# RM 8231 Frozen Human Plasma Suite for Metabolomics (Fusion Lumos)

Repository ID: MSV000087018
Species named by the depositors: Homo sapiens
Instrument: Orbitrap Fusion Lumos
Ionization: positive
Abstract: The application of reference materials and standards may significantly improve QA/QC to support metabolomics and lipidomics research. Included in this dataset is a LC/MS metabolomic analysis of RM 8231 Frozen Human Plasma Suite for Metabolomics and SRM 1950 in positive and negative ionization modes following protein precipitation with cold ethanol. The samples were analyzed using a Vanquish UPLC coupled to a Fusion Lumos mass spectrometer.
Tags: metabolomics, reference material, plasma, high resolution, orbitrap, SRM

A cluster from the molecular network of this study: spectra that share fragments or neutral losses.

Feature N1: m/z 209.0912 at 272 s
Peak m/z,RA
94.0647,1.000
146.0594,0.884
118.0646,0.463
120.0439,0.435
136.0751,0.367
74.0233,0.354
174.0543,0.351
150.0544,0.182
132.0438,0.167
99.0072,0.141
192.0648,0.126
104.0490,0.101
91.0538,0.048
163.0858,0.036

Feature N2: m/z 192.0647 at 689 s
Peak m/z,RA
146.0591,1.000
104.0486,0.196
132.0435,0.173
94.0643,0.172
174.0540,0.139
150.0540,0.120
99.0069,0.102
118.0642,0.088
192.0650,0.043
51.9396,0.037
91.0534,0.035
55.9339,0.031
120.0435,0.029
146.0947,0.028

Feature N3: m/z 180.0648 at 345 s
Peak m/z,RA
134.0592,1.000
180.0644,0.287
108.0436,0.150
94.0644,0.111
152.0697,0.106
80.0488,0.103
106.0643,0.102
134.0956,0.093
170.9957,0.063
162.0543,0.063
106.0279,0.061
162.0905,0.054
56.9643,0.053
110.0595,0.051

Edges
N1 = N2 +H3N (17.0265)
N2 = N3 +C (11.9999)

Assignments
N1: Kynurenine, C10H12N2O3, [M+H]+, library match (level 2). SMILES Nc1ccccc1C(=O)CC(N)C(=O)O
N2: Likely formula C10H9NO3 ([M+H]+, ion C10H10NO3+).
N3: Ion formula C9H10NO3+; adduct and structure open.
